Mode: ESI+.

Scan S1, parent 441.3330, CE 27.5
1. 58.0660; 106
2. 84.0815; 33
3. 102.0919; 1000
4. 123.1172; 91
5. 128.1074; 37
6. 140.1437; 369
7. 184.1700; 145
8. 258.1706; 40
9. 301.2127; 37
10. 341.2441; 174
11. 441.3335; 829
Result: Ion formula C24H45N2O5+; adduct and structure open. Confidence 0.99. Retention 0.7 min.

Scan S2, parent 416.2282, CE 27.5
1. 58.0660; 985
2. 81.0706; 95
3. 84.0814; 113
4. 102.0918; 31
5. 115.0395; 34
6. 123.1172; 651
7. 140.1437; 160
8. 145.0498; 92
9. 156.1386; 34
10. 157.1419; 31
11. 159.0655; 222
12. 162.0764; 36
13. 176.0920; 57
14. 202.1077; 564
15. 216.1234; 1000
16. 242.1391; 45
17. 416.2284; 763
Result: Peaks explained: 216.1234 C10H18NO4+, 202.1077 C9H16NO4+, 123.1172 C9H15+, 58.0660 C3H8N+. C20H34NO8+; most likely C20H33NO8 as [M+H]+. No structure assigned. Confidence 0.91. Retention 0.8 min.

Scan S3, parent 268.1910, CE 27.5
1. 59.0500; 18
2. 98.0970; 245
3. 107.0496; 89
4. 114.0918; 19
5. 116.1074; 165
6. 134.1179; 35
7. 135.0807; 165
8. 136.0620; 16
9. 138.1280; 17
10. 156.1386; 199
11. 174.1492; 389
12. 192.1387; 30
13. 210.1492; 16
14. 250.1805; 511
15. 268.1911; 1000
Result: C15H26NO3+; most likely C15H25NO3 as [M+H]+. No structure assigned. Class: Phenol ethers. Confidence 0.99. Retention 0.8 min.
Chance of each structure for C15H25NO3 [M+H]+: CC(O)CN(CC(C)O)CC(C)Oc1ccccc1 (in silico): 14%; CC(O)CN(CC(C)O)C(C)COc1ccccc1 (in silico): 5%; something else: 81%

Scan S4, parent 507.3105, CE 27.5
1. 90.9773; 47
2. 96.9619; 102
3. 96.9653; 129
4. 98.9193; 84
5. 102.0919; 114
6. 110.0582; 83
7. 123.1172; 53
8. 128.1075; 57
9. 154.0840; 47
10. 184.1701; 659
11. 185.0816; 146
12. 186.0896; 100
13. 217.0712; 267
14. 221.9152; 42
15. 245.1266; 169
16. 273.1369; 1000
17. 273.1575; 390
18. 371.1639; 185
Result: Ion formula C28H44KN4O2+; adduct and structure open. Another ion of the same compound would help confirm this. Confidence 0.90. Retention 0.8 min.

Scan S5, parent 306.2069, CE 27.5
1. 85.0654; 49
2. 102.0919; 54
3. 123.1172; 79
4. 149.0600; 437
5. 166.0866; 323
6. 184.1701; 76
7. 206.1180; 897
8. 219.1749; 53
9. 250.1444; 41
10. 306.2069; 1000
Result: Main product ions: 206.1180 C12H16NO2+, 166.0866 C9H12NO2+, 149.0600 C9H9O2+, 123.1172 C9H15+. Ion formula C18H28NO3+; adduct and structure open. Class: Benzene and substituted derivatives. Confidence 1.00. Retention 0.8 min.

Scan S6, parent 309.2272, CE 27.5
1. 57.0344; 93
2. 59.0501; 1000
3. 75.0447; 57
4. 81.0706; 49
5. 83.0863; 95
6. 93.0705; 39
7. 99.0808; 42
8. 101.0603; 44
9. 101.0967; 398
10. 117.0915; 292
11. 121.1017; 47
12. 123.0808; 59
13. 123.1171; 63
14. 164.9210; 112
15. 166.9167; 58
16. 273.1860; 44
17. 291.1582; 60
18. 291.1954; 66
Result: C15H33O6+; most likely C15H32O6 as [M+H]+. No structure assigned. Class: Organooxygen compounds. Confidence 0.97. Retention 0.9 min.

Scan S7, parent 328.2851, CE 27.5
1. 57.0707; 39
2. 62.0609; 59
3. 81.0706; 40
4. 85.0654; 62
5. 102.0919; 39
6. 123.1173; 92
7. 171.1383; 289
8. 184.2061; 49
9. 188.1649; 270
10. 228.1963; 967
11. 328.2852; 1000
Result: Peaks explained: 228.1963 C13H26NO2+, 188.1649 C10H22NO2+, 171.1383 C10H19O2+, 123.1173 C9H15+. C19H38NO3+; most likely C19H37NO3 as [M+H]+. No structure assigned. Confidence 0.95. Retention 1.0 min.

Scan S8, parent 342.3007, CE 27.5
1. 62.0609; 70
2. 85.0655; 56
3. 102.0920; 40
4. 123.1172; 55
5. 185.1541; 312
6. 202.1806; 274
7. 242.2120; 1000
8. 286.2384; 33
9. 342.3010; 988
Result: Fragment formulas: 242.2120 C14H28NO2+, 202.1806 C11H24NO2+, 185.1541 C11H21O2+, 62.0609 C2H8NO+. C20H40NO3+; most likely C20H39NO3 as [M+H]+. No structure assigned. Confidence 0.96. Retention 1.0 min.
Chance of each structure for C20H39NO3 [M+H]+: CCCCCCCCC(=O)OCCN1C(C)(C)CC(O)CC1(C)C (in silico): 15%; something else: 85%

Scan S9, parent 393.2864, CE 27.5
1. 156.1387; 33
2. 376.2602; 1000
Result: Ion formula C21H37N4O3+; adduct and structure open. Confidence 0.93. Retention 1.0 min.

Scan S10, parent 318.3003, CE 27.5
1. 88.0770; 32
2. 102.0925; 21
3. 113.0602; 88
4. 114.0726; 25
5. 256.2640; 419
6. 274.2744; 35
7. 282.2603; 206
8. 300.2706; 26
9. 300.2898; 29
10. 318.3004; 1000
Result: Main product ions: 300.2898 C18H38NO2+, 274.2744 C16H36NO2+, 256.2640 C16H34NO+, 113.0602 C6H9O2+, 102.0925 C5H12NO+. Ion formula C18H40NO3+; adduct and structure open. Confidence 0.99. Retention 1.1 min.

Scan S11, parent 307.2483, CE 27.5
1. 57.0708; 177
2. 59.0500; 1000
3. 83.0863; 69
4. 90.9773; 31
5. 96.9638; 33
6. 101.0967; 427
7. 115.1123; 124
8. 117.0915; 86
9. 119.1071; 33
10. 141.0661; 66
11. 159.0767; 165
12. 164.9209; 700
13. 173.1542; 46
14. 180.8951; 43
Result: Assigned ions: 101.0967 C6H13O+, 59.0500 C3H7O+, 57.0708 C4H9+. C16H35O5+; most likely C16H34O5 as [M+H]+. No structure assigned. Class: Organooxygen compounds. Confidence 0.98. Retention 1.3 min.
Chance of each structure for C16H34O5 [M+H]+: CCCCOCC(C)OCC(C)OCC(C)OCC(C)O: 16%; 3-[3-[3-(3-butoxypropoxy)propoxy]propoxy]propan-1-ol, CCCCOCCCOCCCOCCCOCCCO: 15%; 2-[2-[2-(2-butoxypropoxy)propoxy]propoxy]propan-1-ol, CCCCOC(C)COC(C)COC(C)COC(C)CO: 4%; something else: 65%

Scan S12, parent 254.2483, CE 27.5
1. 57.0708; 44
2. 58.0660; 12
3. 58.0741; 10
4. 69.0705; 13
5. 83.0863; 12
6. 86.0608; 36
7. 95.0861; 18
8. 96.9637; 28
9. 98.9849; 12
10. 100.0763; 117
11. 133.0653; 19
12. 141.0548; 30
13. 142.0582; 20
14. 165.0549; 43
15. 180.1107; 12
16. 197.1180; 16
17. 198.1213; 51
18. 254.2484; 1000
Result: Fragment formulas: 100.0763 C5H10NO+, 86.0608 C4H8NO+, 57.0708 C4H9+. Ion formula C16H32NO+; adduct and structure open. Confidence 0.91. Retention 1.3 min.

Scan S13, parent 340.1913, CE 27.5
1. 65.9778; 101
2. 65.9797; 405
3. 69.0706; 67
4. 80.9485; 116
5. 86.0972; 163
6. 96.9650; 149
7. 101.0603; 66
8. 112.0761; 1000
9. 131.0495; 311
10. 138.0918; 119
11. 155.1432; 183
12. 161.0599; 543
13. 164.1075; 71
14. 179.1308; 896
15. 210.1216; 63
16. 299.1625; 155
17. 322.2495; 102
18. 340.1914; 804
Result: Peaks explained: 161.0599 C10H9O2+, 155.1432 C10H19O+, 131.0495 C9H7O+, 112.0761 C6H10NO+. Ion formula C21H26NO3+; adduct and structure open. Confidence 0.99. Retention 1.5 min.

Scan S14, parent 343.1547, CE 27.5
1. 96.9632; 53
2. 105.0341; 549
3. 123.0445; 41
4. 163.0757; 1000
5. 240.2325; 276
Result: Fragment formulas: 163.0757 C10H11O2+, 123.0445 C7H7O2+, 105.0341 C7H5O+. Ion formula C20H23O5+; adduct and structure open. Class: Benzene and substituted derivatives. Confidence 1.00. Retention 1.6 min.

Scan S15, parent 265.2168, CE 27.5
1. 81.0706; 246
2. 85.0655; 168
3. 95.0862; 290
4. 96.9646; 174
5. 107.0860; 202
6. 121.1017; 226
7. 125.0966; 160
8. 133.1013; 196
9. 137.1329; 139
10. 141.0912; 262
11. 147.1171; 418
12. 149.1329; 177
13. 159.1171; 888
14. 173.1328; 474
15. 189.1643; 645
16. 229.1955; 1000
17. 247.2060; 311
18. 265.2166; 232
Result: Ion formula C17H29O2+; adduct and structure open. Confidence 0.99. Retention 1.6 min.

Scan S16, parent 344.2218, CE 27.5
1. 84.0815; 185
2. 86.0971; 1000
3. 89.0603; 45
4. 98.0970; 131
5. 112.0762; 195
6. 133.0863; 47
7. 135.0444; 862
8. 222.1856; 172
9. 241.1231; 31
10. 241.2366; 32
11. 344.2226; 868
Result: Piperolein B, C21H29NO3, [M+H]+, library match (level 2). SMILES O=C(CCCCCCC=Cc1ccc2c(c1)OCO2)N1CCCCC1. Retention 1.8 min.

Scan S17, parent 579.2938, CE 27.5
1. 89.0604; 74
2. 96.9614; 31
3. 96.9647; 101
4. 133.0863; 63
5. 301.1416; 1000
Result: Ion formula C32H44NaO8+; adduct and structure open. Confidence 0.91. Retention 1.9 min.

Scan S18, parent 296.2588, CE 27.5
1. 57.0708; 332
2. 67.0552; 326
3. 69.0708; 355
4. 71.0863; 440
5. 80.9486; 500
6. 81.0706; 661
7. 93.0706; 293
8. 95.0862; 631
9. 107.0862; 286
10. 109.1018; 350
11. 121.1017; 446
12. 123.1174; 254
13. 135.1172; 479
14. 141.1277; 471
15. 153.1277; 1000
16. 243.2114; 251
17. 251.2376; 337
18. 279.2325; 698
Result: Assigned ions: 279.2325 C18H31O2+, 153.1277 C10H17O+, 81.0706 C6H9+. Ion formula C18H34NO2+; adduct and structure open. Confidence 0.97. Retention 1.9 min.

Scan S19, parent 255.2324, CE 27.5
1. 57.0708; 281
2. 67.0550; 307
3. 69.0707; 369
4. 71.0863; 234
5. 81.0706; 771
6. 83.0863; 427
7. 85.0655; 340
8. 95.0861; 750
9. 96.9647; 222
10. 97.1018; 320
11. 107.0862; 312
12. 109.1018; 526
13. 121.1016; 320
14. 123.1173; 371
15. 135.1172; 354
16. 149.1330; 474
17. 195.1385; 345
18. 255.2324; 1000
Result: Ion formula C16H31O2+; adduct and structure open. Confidence 1.00. Retention 2.0 min.

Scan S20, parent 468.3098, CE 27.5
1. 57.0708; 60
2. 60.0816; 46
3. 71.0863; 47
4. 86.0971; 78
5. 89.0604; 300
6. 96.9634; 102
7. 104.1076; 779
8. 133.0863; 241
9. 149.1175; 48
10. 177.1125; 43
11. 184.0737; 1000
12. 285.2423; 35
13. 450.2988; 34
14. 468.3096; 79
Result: Main product ions: 184.0737 C5H15NO4P+, 104.1076 C5H14NO+, 89.0604 C4H9O2+. lysophosphatidylcholine; LPC 14:0; C22H46NO7P; [M+H]+. Retention 2.1 min.

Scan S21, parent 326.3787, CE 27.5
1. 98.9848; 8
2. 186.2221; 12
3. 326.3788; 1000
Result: [M]+ of C22H48N: Didecyl-dimethylammonium, CCCCCCCCCC[N+](C)(C)CCCCCCCCCC, or an isomer much like it. Class: Organonitrogen compounds. Confidence 0.94. Retention 2.5 min.
Chance of each structure for C22H48N [M]+: Didecyl-dimethylammonium, CCCCCCCCCC[N+](C)(C)CCCCCCCCCC: 94%; something else: 6%

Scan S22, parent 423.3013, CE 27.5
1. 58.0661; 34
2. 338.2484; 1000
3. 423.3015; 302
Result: C27H39N2O2+ fits the precursor and fragments; [M+H]+ of C27H38N2O2. Structure not assigned. Retention 2.6 min.

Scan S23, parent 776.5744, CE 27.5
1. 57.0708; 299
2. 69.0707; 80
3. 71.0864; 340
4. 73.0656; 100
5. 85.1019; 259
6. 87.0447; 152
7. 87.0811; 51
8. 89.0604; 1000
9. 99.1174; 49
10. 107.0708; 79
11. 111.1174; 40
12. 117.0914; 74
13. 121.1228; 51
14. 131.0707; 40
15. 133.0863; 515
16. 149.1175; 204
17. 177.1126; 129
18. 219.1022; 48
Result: C38H82NO14+; most likely C38H78O14 as [M+NH4]+. No structure assigned. Class: Organooxygen compounds. Confidence 0.91. Retention 2.6 min.
Chance of each structure for C38H78O14 [M+NH4]+: CCCCCCCCCCCCOCCOCCOCCOCCOCCOCCOCCOCCOCCOCCOCCOCCOCCO: 47%; something else: 53%

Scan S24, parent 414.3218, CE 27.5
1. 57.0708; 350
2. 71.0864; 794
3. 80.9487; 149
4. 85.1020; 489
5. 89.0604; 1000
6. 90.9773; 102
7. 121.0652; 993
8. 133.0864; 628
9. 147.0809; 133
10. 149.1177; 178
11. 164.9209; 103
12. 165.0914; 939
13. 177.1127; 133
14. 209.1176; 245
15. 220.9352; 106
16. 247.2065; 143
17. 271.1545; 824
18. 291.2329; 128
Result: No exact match. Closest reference: MG 18:3 ([M+NH4]+ 370.2952), shifted by +44.0262 (+C2H4O). Ion C23H44NO5+, neutral C23H40O5. Treat the relationship as a lead only. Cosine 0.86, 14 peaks. Retention 2.7 min.

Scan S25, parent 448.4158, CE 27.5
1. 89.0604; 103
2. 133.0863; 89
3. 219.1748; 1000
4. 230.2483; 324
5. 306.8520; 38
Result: Assigned ions: 230.2483 C14H32NO+, 219.1748 C15H23O+. Ion formula C29H54NO2+; adduct and structure open. Class: Benzene and substituted derivatives. Confidence 0.99. Retention 2.8 min.

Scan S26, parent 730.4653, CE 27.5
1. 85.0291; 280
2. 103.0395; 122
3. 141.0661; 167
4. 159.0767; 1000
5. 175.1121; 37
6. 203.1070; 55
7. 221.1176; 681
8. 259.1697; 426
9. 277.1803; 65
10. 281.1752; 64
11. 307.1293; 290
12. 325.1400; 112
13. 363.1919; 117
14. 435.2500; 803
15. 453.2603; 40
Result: C40H64N3O9+; most likely C40H60N2O9 as [M+NH4]+. No structure assigned. Class: Carboxylic acids and derivatives. Confidence 0.96. Retention 2.9 min.
Chance of each structure for C40H60N2O9 [M+NH4]+: CC(C)(C)c1cc(CCC(=O)OCCNC(=O)C(=O)NCCOC(=O)CCc2cc(C(C)(C)C)c(O)c(C(C)(C)CO)c2)cc(C(C)(C)C)c1O (in silico): 14%; something else: 86%

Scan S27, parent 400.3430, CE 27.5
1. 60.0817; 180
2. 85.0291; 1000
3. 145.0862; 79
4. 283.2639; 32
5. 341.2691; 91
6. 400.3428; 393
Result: Fragment formulas: 341.2691 C20H37O4+, 145.0862 C7H13O3+, 85.0291 C4H5O2+, 60.0817 C3H10N+. Ion formula C23H46NO4+; adduct and structure open. Confidence 1.00. Retention 2.9 min.

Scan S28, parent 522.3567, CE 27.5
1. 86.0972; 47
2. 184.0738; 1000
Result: Main product ions: 184.0738 C5H15NO4P+, 86.0972 C5H12N+. Ion formula C26H53NO7P+; adduct and structure open. Class: Glycerophospholipids. Confidence 1.00. Retention 3.1 min.

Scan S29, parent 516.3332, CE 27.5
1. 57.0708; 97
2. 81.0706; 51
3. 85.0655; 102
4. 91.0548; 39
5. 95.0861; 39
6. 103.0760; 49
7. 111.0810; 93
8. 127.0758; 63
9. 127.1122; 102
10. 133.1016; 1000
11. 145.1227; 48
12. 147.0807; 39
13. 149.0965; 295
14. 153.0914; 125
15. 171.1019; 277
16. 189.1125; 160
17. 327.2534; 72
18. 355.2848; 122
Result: Peaks explained: 355.2848 C21H39O4+, 189.1125 C9H17O4+, 171.1019 C9H15O3+, 153.0914 C9H13O2+, 149.0965 C10H13O+, 133.1016 C10H13+. Tentative composition C30H46NO6+. Confidence 0.76. Retention 3.1 min.

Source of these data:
Sample origin: Homo sapiens
Acquired on: Thermo Q Exactive Orbitrap
Sample metadata: extract: acetonitrile phase (polar lipids); material: adipose tissue; clinical group: healthy; chromatography: Reversed phase; Thermo Accucore C18 (150 x 2.1mm,2.6um); extraction phase: ACN; sample source: Gluteal WAT
Data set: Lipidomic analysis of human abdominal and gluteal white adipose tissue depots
